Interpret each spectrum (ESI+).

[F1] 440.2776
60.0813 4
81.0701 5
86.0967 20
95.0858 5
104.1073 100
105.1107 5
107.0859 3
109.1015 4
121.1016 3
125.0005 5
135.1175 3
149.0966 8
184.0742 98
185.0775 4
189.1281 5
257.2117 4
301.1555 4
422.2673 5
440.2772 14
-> Lipid: LPC 12:0 (C20H42NO7P, [M+H]+). Retention time: 4.3 min.
Peak formulas, by exact mass: 60.0813 C3H10N+ | 81.0701 C6H9+ | 86.0967 C5H12N+ | 95.0858 C7H11+ | 104.1073 C5H14NO+ | 109.1015 C8H13+ | 125.0005 C2H6O4P+ | 149.0966 C10H13O+ | 184.0742 C5H15NO4P+ | 189.1281 C13H17O+ | 257.2117 C15H29O3+ | 422.2673 C20H41NO6P+ (H2O lost) | 440.2772 precursor

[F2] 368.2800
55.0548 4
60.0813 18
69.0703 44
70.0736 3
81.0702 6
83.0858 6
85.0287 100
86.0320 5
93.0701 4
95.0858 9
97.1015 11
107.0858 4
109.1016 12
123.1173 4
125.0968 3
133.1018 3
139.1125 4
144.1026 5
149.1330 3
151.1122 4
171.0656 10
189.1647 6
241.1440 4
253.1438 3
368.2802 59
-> Lipid: CAR 14:2 (C21H37NO4, [M+H]+). Retention time: 4.4 min.
Peak formulas, by exact mass: 60.0813 C3H10N+ | 69.0703 C5H9+ | 81.0702 C6H9+ | 83.0858 C6H11+ | 85.0287 C4H5O2+ | 95.0858 C7H11+ | 97.1015 C7H13+ | 109.1016 C8H13+ | 123.1173 C9H15+ | 139.1125 C9H15O+ | 144.1026 C7H14NO2+ | 171.0656 C8H11O4+ | 189.1647 C14H21+ | 241.1440 C13H21O4+ | 368.2802 precursor

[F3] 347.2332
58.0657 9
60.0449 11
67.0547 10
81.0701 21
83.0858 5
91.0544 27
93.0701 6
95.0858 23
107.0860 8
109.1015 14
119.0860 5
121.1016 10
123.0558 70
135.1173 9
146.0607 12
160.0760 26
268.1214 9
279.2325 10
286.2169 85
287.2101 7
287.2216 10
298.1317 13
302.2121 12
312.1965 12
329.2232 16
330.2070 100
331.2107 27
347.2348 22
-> Level 4: C20H30N2O3 | [M+H]+. Retention time: 4.6 min.
Peak formulas, by exact mass: 58.0657 C3H8N+ | 60.0449 C2H6NO+ | 67.0547 C5H7+ | 81.0701 C6H9+ | 83.0858 C6H11+ | 91.0544 C7H7+ | 93.0701 C7H9+ | 95.0858 C7H11+ | 107.0860 C8H11+ | 109.1015 C8H13+ | 119.0860 C9H11+ | 121.1016 C9H13+ | 123.0558 C6H7N2O+ | 135.1173 C10H15+ | 146.0607 C9H8NO+ | 160.0760 C10H10NO+ | 279.2325 C18H31O2+ (C2N2O lost) | 286.2169 C19H28NO+ (CH3NO2 lost) | 302.2121 C19H28NO2+ (CH3NO lost) | 312.1965 C20H26NO2+ (H2O + NH3 lost) | 329.2232 C20H29N2O2+ (H2O lost) | 330.2070 C20H28NO3+ (NH3 lost) | 347.2348 precursor

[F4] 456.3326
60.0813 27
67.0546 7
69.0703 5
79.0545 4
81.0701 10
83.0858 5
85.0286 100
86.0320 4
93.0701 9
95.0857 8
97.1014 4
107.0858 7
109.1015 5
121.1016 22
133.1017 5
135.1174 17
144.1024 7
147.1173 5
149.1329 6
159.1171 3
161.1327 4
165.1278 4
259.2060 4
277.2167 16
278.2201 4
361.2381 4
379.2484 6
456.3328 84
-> CAR 18:2;O2, C25H45NO6, [M+H]+; acylcarnitine by its class-specific fragments. The places of the oxygens and of any double bond are not determined. Retention time: 4.5 min.
Peak formulas, by exact mass: 60.0813 C3H10N+ | 67.0546 C5H7+ | 69.0703 C5H9+ | 79.0545 C6H7+ | 81.0701 C6H9+ | 83.0858 C6H11+ | 85.0286 C4H5O2+ | 93.0701 C7H9+ | 95.0857 C7H11+ | 97.1014 C7H13+ | 107.0858 C8H11+ | 109.1015 C8H13+ | 121.1016 C9H13+ | 133.1017 C10H13+ | 135.1174 C10H15+ | 144.1024 C7H14NO2+ | 147.1173 C11H15+ | 149.1329 C11H17+ | 161.1327 C12H17+ | 277.2167 C18H29O2+ | 361.2381 C22H33O4+ (C3H13NO2 lost) | 379.2484 C22H35O5+ (C3H11NO lost) | 456.3328 precursor

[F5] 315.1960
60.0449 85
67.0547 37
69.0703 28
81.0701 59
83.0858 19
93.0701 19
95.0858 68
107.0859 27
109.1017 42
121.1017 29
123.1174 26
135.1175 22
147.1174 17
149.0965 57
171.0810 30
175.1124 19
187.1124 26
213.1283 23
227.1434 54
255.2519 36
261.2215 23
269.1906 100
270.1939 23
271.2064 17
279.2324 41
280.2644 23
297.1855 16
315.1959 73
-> Ion formula C20H27O3+; adduct and structure open. Retention time: 4.6 min.
Peak formulas, by exact mass: 67.0547 C5H7+ | 69.0703 C5H9+ | 81.0701 C6H9+ | 83.0858 C6H11+ | 93.0701 C7H9+ | 95.0858 C7H11+ | 107.0859 C8H11+ | 109.1017 C8H13+ | 121.1017 C9H13+ | 123.1174 C9H15+ | 135.1175 C10H15+ | 147.1174 C11H15+ | 149.0965 C10H13O+ | 171.0810 C12H11O+ | 175.1124 C12H15O+ | 187.1124 C13H15O+ | 213.1283 C15H17O+ | 227.1434 C16H19O+ (C4H8O2 lost) | 269.1906 C19H25O+ (CH2O2 lost) | 271.2064 C19H27O+ (CO2 lost) | 297.1855 C20H25O2+ (H2O lost) | 315.1959 precursor

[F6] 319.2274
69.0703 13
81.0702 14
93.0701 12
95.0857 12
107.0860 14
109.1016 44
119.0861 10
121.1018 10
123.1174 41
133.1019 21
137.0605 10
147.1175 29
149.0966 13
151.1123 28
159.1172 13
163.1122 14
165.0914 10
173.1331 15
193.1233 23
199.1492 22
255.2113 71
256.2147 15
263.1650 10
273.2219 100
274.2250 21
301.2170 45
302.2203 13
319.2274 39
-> Ion formula C20H31O3+; adduct and structure open. Class: Prenol lipids. Retention time: 4.4 min.
Peak formulas, by exact mass: 69.0703 C5H9+ | 81.0702 C6H9+ | 93.0701 C7H9+ | 95.0857 C7H11+ | 107.0860 C8H11+ | 109.1016 C8H13+ | 119.0861 C9H11+ | 121.1018 C9H13+ | 123.1174 C9H15+ | 133.1019 C10H13+ | 137.0605 C8H9O2+ | 147.1175 C11H15+ | 149.0966 C10H13O+ | 151.1123 C10H15O+ | 159.1172 C12H15+ | 163.1122 C11H15O+ | 165.0914 C10H13O2+ | 173.1331 C13H17+ | 193.1233 C12H17O2+ | 199.1492 C15H19+ | 255.2113 C19H27+ (CH2O2 + H2O lost) | 263.1650 C16H23O3+ (C4H8 lost) | 273.2219 C19H29O+ (CH2O2 lost) | 301.2170 C20H29O2+ (H2O lost) | 319.2274 precursor

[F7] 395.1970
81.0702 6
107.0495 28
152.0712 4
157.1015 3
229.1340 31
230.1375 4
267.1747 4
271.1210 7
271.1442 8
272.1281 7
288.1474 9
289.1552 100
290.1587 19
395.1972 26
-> C23H27N2O4+; most likely C23H26N2O4 as [M+H]+. No structure assigned. Retention time: 4.4 min.
Peak formulas, by exact mass: 81.0702 C6H9+ | 107.0495 C7H7O+ | 152.0712 C8H10NO2+ | 229.1340 C14H17N2O+ | 267.1747 C19H23O+ | 271.1442 C16H19N2O2+ | 272.1281 C16H18NO3+ | 289.1552 C16H21N2O3+ | 395.1972 precursor

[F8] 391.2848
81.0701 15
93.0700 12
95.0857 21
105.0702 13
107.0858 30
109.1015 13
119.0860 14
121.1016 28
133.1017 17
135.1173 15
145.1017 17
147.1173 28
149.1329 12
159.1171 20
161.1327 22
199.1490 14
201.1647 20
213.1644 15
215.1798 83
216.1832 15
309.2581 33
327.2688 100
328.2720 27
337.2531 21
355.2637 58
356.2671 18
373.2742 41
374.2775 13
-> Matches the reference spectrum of 12-Ketolithocholic acid. Formula C24H38O4, ion [M+H]+, structure CC(CCC(=O)O)C1CCC2C3CCC4CC(O)CCC4(C)C3CC(=O)C12C. (Steroids and steroid derivatives). Retention time: 4.4 min.
Peak formulas, by exact mass: 95.0857 C7H11+ | 105.0702 C8H9+ | 107.0858 C8H11+ | 109.1015 C8H13+ | 119.0860 C9H11+ | 121.1016 C9H13+ | 133.1017 C10H13+ | 135.1173 C10H15+ | 145.1017 C11H13+ | 147.1173 C11H15+ | 149.1329 C11H17+ | 159.1171 C12H15+ | 161.1327 C12H17+ | 199.1490 C15H19+ | 201.1647 C15H21+ | 213.1644 C16H21+ | 215.1798 C16H23+ | 309.2581 C23H33+ (CH6O4 lost) | 327.2688 C23H35O+ (CH2O2 + H2O lost) | 337.2531 C24H33O+ (3 H2O lost) | 355.2637 C24H35O2+ (2 H2O lost) | 373.2742 C24H37O3+ (H2O lost)

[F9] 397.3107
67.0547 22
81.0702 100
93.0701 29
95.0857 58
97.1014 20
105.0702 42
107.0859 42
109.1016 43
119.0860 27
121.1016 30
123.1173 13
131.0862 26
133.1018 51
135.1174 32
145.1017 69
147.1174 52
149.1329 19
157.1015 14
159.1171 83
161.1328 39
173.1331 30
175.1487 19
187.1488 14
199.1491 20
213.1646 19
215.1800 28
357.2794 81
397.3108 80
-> Ion formula C27H41O2+; adduct and structure open. Class: Steroids and steroid derivatives. Retention time: 4.5 min.
Peak formulas, by exact mass: 67.0547 C5H7+ | 81.0702 C6H9+ | 93.0701 C7H9+ | 95.0857 C7H11+ | 97.1014 C7H13+ | 105.0702 C8H9+ | 107.0859 C8H11+ | 109.1016 C8H13+ | 119.0860 C9H11+ | 121.1016 C9H13+ | 123.1173 C9H15+ | 131.0862 C10H11+ | 133.1018 C10H13+ | 135.1174 C10H15+ | 145.1017 C11H13+ | 147.1174 C11H15+ | 149.1329 C11H17+ | 157.1015 C12H13+ | 159.1171 C12H15+ | 161.1328 C12H17+ | 173.1331 C13H17+ | 175.1487 C13H19+ | 187.1488 C14H19+ | 199.1491 C15H19+ | 213.1646 C16H21+ | 215.1800 C16H23+ | 357.2794 C24H37O2+ (C3H4 lost) | 397.3108 precursor

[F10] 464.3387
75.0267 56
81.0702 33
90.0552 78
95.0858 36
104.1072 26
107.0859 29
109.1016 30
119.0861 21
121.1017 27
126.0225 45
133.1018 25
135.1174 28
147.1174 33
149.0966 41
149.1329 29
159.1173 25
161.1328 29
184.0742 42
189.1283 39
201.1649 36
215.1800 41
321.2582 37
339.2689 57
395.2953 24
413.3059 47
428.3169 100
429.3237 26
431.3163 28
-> Precursor ion composition C27H46NO5+; no structure assigned. Retention time: 4.6 min.
Peak formulas, by exact mass: 81.0702 C6H9+ | 90.0552 C3H8NO2+ | 95.0858 C7H11+ | 104.1072 C5H14NO+ | 107.0859 C8H11+ | 109.1016 C8H13+ | 119.0861 C9H11+ | 121.1017 C9H13+ | 133.1018 C10H13+ | 135.1174 C10H15+ | 147.1174 C11H15+ | 149.0966 C10H13O+ | 149.1329 C11H17+ | 159.1173 C12H15+ | 161.1328 C12H17+ | 184.0742 C9H12O4+• | 189.1283 C13H17O+ | 201.1649 C15H21+ | 215.1800 C16H23+ | 321.2582 C24H33+ | 339.2689 C24H35O+ | 428.3169 C27H42NO3+ (2 H2O lost) | 429.3237 C27H43NO3+•

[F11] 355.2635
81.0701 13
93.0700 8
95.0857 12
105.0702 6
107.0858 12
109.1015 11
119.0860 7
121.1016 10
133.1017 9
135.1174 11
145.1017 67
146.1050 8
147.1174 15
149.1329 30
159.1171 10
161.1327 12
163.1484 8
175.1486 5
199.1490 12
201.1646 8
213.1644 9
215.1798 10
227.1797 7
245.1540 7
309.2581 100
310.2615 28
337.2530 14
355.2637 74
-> Ion formula C24H35O2+; adduct and structure open. Class: Steroids and steroid derivatives. Possibly formed in the source. Retention time: 4.7 min.
Peak formulas, by exact mass: 81.0701 C6H9+ | 93.0700 C7H9+ | 95.0857 C7H11+ | 105.0702 C8H9+ | 107.0858 C8H11+ | 109.1015 C8H13+ | 119.0860 C9H11+ | 121.1016 C9H13+ | 133.1017 C10H13+ | 135.1174 C10H15+ | 145.1017 C11H13+ | 147.1174 C11H15+ | 149.1329 C11H17+ | 159.1171 C12H15+ | 161.1327 C12H17+ | 163.1484 C12H19+ | 175.1486 C13H19+ | 199.1490 C15H19+ | 201.1646 C15H21+ | 213.1644 C16H21+ | 215.1798 C16H23+ | 227.1797 C17H23+ | 245.1540 C16H21O2+ | 309.2581 C23H33+ (CH2O2 lost) | 337.2530 C24H33O+ (H2O lost) | 355.2637 precursor

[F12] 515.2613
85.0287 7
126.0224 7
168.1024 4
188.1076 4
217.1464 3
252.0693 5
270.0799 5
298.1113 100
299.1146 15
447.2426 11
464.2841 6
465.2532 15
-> Not annotated. Retention time: 4.4 min.

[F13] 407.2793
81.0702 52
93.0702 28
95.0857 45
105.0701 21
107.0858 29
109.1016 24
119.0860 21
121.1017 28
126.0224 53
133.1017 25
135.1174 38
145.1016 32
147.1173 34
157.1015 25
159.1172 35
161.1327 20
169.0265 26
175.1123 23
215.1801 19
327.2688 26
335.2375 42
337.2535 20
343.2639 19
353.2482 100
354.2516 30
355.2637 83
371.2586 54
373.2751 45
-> Level 3: C24H38O5 | [M+H]+ | C1CC(O)CC2C(O)C(=O)C3C4CCC(C(C)CCC(=O)O)C4(C)CCC3C12C or isomer. Retention time: 4.6 min.
Peak formulas, by exact mass: 81.0702 C6H9+ | 93.0702 C7H9+ | 95.0857 C7H11+ | 105.0701 C8H9+ | 107.0858 C8H11+ | 109.1016 C8H13+ | 119.0860 C9H11+ | 121.1017 C9H13+ | 133.1017 C10H13+ | 135.1174 C10H15+ | 145.1016 C11H13+ | 147.1173 C11H15+ | 157.1015 C12H13+ | 159.1172 C12H15+ | 161.1327 C12H17+ | 175.1123 C12H15O+ | 335.2375 C24H31O+ (H8O4 lost) | 343.2639 C23H35O2+ (CH2O2 + H2O lost) | 353.2482 C24H33O2+ (3 H2O lost) | 371.2586 C24H35O3+ (2 H2O lost)

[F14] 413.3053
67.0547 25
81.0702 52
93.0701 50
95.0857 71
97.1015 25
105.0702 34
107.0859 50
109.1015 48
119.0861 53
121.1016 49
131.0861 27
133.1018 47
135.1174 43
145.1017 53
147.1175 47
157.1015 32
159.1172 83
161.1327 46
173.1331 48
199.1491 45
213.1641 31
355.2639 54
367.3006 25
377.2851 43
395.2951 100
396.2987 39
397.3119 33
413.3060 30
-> Level 3: related to the [M+H-H2O]+ ion of 9-acetyl-17-hydroxy-10,14-dimethyl-20-oxahexacyclo[11.9.0.0<2,10>.0<4,9>.0<14, 19>.0<19,21>]docosane, CC(=O)C12CCCCC1CC1C3CC4OC45CC(O)CCC5(C)C3CCC12C, with +C2H4O (+44.0262 Da). Ion formula C27H41O3+. The formula is firmer than the structure. Co-elutes with F10, which gives this ion as a fragment: possibly formed in the source. Retention time: 4.6 min.
Peak formulas, by exact mass: 67.0547 C5H7+ | 81.0702 C6H9+ | 93.0701 C7H9+ | 95.0857 C7H11+ | 105.0702 C8H9+ | 107.0859 C8H11+ | 109.1015 C8H13+ | 119.0861 C9H11+ | 121.1016 C9H13+ | 131.0861 C10H11+ | 133.1018 C10H13+ | 135.1174 C10H15+ | 145.1017 C11H13+ | 147.1175 C11H15+ | 157.1015 C12H13+ | 159.1172 C12H15+ | 161.1327 C12H17+ | 173.1331 C13H17+ | 199.1491 C15H19+ | 213.1641 C16H21+ | 377.2851 C27H37O+ (2 H2O lost) | 395.2951 C27H39O2+ (H2O lost) | 413.3060 precursor

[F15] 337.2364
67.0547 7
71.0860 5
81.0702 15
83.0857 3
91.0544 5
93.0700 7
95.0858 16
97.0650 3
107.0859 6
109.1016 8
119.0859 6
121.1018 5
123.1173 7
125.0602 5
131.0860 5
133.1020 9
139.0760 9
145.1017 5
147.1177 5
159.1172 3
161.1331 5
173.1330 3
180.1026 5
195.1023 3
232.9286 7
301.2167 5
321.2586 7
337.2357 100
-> Unassigned. Retention time: 4.6 min.

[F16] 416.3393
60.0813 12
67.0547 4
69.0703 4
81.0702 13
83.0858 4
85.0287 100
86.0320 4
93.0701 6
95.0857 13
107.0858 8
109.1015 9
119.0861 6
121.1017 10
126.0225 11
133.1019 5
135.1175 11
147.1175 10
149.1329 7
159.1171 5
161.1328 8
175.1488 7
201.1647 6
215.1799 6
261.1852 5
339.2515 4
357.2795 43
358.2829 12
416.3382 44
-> acylcarnitine; CAR 16:0;O; C23H45NO5; [M+H]+. Retention time: 4.6 min.
Peak formulas, by exact mass: 60.0813 C3H10N+ | 67.0547 C5H7+ | 69.0703 C5H9+ | 81.0702 C6H9+ | 83.0858 C6H11+ | 85.0287 C4H5O2+ | 93.0701 C7H9+ | 95.0857 C7H11+ | 107.0858 C8H11+ | 109.1015 C8H13+ | 119.0861 C9H11+ | 121.1017 C9H13+ | 133.1019 C10H13+ | 135.1175 C10H15+ | 147.1175 C11H15+ | 149.1329 C11H17+ | 159.1171 C12H15+ | 161.1328 C12H17+ | 175.1488 C13H19+ | 201.1647 C15H21+ | 215.1799 C16H23+ | 416.3382 precursor

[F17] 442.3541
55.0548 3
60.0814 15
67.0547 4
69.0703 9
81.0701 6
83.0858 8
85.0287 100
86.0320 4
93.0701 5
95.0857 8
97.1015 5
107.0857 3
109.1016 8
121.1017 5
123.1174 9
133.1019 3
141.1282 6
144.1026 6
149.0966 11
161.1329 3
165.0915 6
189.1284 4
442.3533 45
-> Level 3: CAR 18:1;O | C25H47NO5 | [M+H]+. Only the carbons, unsaturation and extra oxygens of the chain are known. Retention time: 4.6 min.
Peak formulas, by exact mass: 60.0814 C3H10N+ | 67.0547 C5H7+ | 69.0703 C5H9+ | 81.0701 C6H9+ | 83.0858 C6H11+ | 85.0287 C4H5O2+ | 93.0701 C7H9+ | 95.0857 C7H11+ | 97.1015 C7H13+ | 109.1016 C8H13+ | 121.1017 C9H13+ | 123.1174 C9H15+ | 141.1282 C9H17O+ | 144.1026 C7H14NO2+ | 149.0966 C10H13O+ | 165.0915 C10H13O2+ | 189.1284 C13H17O+ | 442.3533 precursor

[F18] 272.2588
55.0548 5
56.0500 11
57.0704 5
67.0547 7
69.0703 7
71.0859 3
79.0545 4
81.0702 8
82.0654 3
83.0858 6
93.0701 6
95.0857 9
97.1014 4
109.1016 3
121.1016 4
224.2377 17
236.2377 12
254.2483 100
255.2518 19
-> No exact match. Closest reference: SPB 17:1;O2 ([M+H]+ 286.2741), shifted by -14.0157 (-CH2). Ion C16H34NO2+, neutral C16H33NO2. Likely change: one CH2 fewer (demethylated form or lower homolog). The link is tentative. Retention time: 4.6 min.
Peak formulas, by exact mass: 55.0548 C4H7+ | 56.0500 C3H6N+ | 57.0704 C4H9+ | 67.0547 C5H7+ | 69.0703 C5H9+ | 71.0859 C5H11+ | 79.0545 C6H7+ | 81.0702 C6H9+ | 82.0654 C5H8N+ | 83.0858 C6H11+ | 93.0701 C7H9+ | 95.0857 C7H11+ | 97.1014 C7H13+ | 109.1016 C8H13+ | 121.1016 C9H13+ | 224.2377 C15H30N+ (CH4O2 lost) | 236.2377 C16H30N+ (2 H2O lost) | 254.2483 C16H32NO+ (H2O lost)

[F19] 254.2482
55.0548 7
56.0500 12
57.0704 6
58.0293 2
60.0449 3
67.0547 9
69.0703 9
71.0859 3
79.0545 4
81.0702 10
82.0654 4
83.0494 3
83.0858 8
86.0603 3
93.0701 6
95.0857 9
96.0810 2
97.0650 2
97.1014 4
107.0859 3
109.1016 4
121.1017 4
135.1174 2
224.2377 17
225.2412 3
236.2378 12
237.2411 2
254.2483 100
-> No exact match. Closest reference: SPB 18:1;O2 ([M+H-H2O]+ 282.2791), shifted by -28.0313 (-C2H4). That gives C16H32NO+. The formula is firmer than the structure. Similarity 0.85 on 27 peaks. Possibly an in-source product of F18. Retention time: 4.6 min.
Peak formulas, by exact mass: 55.0548 C4H7+ | 56.0500 C3H6N+ | 57.0704 C4H9+ | 58.0293 C2H4NO+ | 60.0449 C2H6NO+ | 67.0547 C5H7+ | 69.0703 C5H9+ | 71.0859 C5H11+ | 79.0545 C6H7+ | 81.0702 C6H9+ | 82.0654 C5H8N+ | 83.0494 C5H7O+ | 83.0858 C6H11+ | 86.0603 C4H8NO+ | 93.0701 C7H9+ | 95.0857 C7H11+ | 96.0810 C6H10N+ | 97.1014 C7H13+ | 107.0859 C8H11+ | 109.1016 C8H13+ | 121.1017 C9H13+ | 224.2377 C15H30N+ (CH2O lost) | 236.2378 C16H30N+ (H2O lost) | 254.2483 precursor

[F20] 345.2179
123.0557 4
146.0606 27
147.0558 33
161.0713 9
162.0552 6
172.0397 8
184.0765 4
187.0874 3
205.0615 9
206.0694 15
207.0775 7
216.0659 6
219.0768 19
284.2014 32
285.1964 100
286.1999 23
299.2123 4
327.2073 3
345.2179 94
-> C20H29N2O3+; most likely C20H28N2O3 as [M+H]+. No structure assigned. Retention time: 4.4 min.
Peak formulas, by exact mass: 146.0606 C9H8NO+ | 147.0558 C8H7N2O+ | 161.0713 C9H9N2O+ | 162.0552 C9H8NO2+ | 172.0397 C10H6NO2+ | 184.0765 C12H10NO+ | 205.0615 C10H9N2O3+ | 206.0694 C10H10N2O3+• | 207.0775 C10H11N2O3+ | 216.0659 C12H10NO3+ | 219.0768 C11H11N2O3+ | 284.2014 C19H26NO+ (CH3NO2 lost) | 285.1964 C18H25N2O+ (C2H4O2 lost) | 345.2179 precursor

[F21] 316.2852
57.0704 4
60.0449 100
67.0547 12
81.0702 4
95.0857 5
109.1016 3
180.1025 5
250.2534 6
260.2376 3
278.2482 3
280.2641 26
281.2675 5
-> Ion formula C18H38NO3+; adduct and structure open. Retention time: 4.5 min.
Peak formulas, by exact mass: 57.0704 C4H9+ | 60.0449 C2H6NO+ | 67.0547 C5H7+ | 81.0702 C6H9+ | 95.0857 C7H11+ | 250.2534 C17H32N+ (CH6O3 lost) | 280.2641 C18H34NO+ (2 H2O lost)

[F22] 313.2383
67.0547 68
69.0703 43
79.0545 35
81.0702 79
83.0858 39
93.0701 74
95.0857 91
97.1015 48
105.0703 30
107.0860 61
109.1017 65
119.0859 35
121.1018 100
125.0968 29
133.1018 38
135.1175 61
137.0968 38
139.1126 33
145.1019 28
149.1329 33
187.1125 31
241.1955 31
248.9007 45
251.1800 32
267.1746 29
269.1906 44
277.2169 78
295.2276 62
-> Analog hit: FA 18:2;O3 | [M+H-H2O]+ | delta +2.0157 | +H2. That gives C18H33O4+. The link is tentative. Retention time: 4.4 min.
Peak formulas, by exact mass: 67.0547 C5H7+ | 69.0703 C5H9+ | 79.0545 C6H7+ | 81.0702 C6H9+ | 83.0858 C6H11+ | 93.0701 C7H9+ | 95.0857 C7H11+ | 97.1015 C7H13+ | 105.0703 C8H9+ | 107.0860 C8H11+ | 109.1017 C8H13+ | 119.0859 C9H11+ | 121.1018 C9H13+ | 125.0968 C8H13O+ | 133.1018 C10H13+ | 135.1175 C10H15+ | 137.0968 C9H13O+ | 139.1126 C9H15O+ | 145.1019 C11H13+ | 149.1329 C11H17+ | 241.1955 C18H25+ (H8O4 lost) | 277.2169 C18H29O2+ (2 H2O lost) | 295.2276 C18H31O3+ (H2O lost)

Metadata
Organism: Mus musculus
Mass spectrometer: Q Exactive
Study design: Fecal samples from additional Ldlr-/- mice were collected over time to study how diet and intermittent hypoxia and hypercapnia affect the gut metabolome, especially microbial conjugated bile acids. The design is longitudinal with repeated fecal sampling per mouse.
Sample metadata: material: feces
Data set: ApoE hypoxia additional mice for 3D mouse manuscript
